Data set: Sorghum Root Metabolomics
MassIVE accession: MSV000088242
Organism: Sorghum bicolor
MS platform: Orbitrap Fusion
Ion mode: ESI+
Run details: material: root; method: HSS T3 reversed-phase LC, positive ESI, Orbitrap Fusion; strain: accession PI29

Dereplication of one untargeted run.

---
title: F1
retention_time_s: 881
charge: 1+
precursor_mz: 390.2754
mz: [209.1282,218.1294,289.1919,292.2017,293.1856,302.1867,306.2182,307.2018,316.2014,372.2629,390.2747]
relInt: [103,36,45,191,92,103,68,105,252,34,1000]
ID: Ion C22H36N3O3+, likely [M+H]+ of C22H35N3O3; structure open. Estimated probability 1.00.
Ranked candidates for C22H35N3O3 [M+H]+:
0.15 CCC(C)(C)C(=O)Nc1cc(NC(=O)C(C)(C)C)cc(NC(=O)C(C)(C)C)c1
0.09 CC(C)(C)CC(=O)Nc1cc(NC(=O)C(C)(C)C)cc(NC(=O)C(C)(C)C)c1
0.76 not listed
Annotated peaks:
m/z 209.1282 C11H17N2O2+
m/z 218.1294 C14H18O2+•
m/z 292.2017 C16H26N3O2+ (C6H10O lost)
m/z 293.1856 C16H25N2O3+ (C6H11N lost)
m/z 302.1867 C19H26O3+•
m/z 306.2182 C19H30O3+•
m/z 316.2014 C18H26N3O2+ (C4H10O lost)
m/z 372.2629 C22H34N3O2+ (H2O lost)
m/z 390.2747 C22H36N3O3+ precursor

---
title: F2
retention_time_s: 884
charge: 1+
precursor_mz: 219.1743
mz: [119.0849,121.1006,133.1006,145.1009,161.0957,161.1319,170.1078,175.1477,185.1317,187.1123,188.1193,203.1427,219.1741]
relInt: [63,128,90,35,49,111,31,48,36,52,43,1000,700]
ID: Composition C15H23O+; not identified further. Estimated probability 1.00.
Annotated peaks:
m/z 119.0849 C9H11+
m/z 121.1006 C9H13+ (C6H10O lost)
m/z 133.1006 C10H13+ (C5H10O lost)
m/z 161.0957 C11H13O+ (C4H10 lost)
m/z 161.1319 C12H17+ (C3H6O lost)
m/z 175.1477 C13H19+ (C2H4O lost)
m/z 203.1427 C14H19O+ (CH4 lost)
m/z 219.1741 C15H23O+ precursor

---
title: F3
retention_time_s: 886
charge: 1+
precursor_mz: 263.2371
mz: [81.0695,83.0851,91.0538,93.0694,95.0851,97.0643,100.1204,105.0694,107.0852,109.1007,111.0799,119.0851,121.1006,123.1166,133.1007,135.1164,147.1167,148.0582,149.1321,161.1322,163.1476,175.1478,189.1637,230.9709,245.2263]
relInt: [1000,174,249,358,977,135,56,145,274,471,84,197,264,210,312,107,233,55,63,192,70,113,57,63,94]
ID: Composition C18H31O+; not identified further. Estimated probability 1.00.
Annotated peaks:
m/z 81.0695 C6H9+
m/z 83.0851 C6H11+
m/z 91.0538 C7H7+
m/z 93.0694 C7H9+
m/z 95.0851 C7H11+
m/z 97.0643 C6H9O+
m/z 105.0694 C8H9+
m/z 107.0852 C8H11+
m/z 109.1007 C8H13+
m/z 111.0799 C7H11O+
m/z 119.0851 C9H11+
m/z 121.1006 C9H13+
m/z 123.1166 C9H15+
m/z 133.1007 C10H13+
m/z 135.1164 C10H15+
m/z 147.1167 C11H15+
m/z 149.1321 C11H17+
m/z 161.1322 C12H17+
m/z 163.1476 C12H19+
m/z 175.1478 C13H19+ (C5H12O lost)
m/z 189.1637 C14H21+ (C4H10O lost)
m/z 245.2263 C18H29+ (H2O lost)

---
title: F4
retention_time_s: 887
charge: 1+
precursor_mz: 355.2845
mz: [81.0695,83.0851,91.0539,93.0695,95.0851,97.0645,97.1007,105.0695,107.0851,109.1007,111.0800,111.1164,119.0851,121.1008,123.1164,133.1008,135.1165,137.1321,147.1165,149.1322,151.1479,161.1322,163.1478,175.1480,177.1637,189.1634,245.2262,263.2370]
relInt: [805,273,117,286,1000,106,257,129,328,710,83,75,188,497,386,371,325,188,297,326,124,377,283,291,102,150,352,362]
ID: Composition C21H39O4+; not identified further. Estimated probability 1.00.
Annotated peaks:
m/z 81.0695 C6H9+
m/z 83.0851 C6H11+
m/z 91.0539 C7H7+
m/z 93.0695 C7H9+
m/z 95.0851 C7H11+
m/z 97.0645 C6H9O+
m/z 97.1007 C7H13+
m/z 105.0695 C8H9+
m/z 107.0851 C8H11+
m/z 109.1007 C8H13+
m/z 111.0800 C7H11O+
m/z 111.1164 C8H15+
m/z 119.0851 C9H11+
m/z 121.1008 C9H13+
m/z 123.1164 C9H15+
m/z 133.1008 C10H13+
m/z 135.1165 C10H15+
m/z 137.1321 C10H17+
m/z 147.1165 C11H15+
m/z 149.1322 C11H17+
m/z 151.1479 C11H19+
m/z 161.1322 C12H17+
m/z 163.1478 C12H19+
m/z 175.1480 C13H19+
m/z 177.1637 C13H21+
m/z 189.1634 C14H21+
m/z 245.2262 C18H29+
m/z 263.2370 C18H31O+ (C3H8O3 lost)

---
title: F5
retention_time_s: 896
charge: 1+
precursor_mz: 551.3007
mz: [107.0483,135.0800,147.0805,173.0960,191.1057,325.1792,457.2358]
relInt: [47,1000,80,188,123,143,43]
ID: Best ion formula, uncertain: C33H43O7+. Likely class: Benzene and substituted derivatives. Estimated probability 0.64.
Annotated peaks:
m/z 107.0483 C7H7O+
m/z 135.0800 C9H11O+
m/z 147.0805 C10H11O+
m/z 173.0960 C12H13O+
m/z 191.1057 C12H15O2+
m/z 325.1792 C21H25O3+
m/z 457.2358 C30H33O4+ (C3H10O3 lost)

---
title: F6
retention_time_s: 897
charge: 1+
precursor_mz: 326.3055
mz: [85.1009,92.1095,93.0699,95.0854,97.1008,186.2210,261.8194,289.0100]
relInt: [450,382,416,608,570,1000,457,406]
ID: Composition C20H40NO2+; not identified further. Estimated probability 0.99.
Annotated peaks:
m/z 85.1009 C6H13+
m/z 93.0699 C7H9+
m/z 95.0854 C7H11+
m/z 97.1008 C7H13+
m/z 186.2210 C12H28N+

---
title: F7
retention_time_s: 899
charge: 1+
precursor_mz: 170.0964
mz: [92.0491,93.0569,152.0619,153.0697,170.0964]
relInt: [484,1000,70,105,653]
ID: Composition C12H12N+; not identified further. Estimated probability 1.00.
Annotated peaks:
m/z 92.0491 C6H6N+ (C6H6 lost)
m/z 93.0569 C6H7N+•
m/z 153.0697 C12H9+ (NH3 lost)
m/z 170.0964 C12H12N+ precursor

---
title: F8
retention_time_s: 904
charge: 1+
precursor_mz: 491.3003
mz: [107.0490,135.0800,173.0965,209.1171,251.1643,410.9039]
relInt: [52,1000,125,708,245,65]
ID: Ion C28H43O7+, likely [M+H]+ of C28H42O7; structure open. Estimated probability 0.98.
Annotated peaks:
m/z 107.0490 C7H7O+
m/z 135.0800 C9H11O+
m/z 173.0965 C12H13O+
m/z 209.1171 C12H17O3+
m/z 251.1643 C15H23O3+
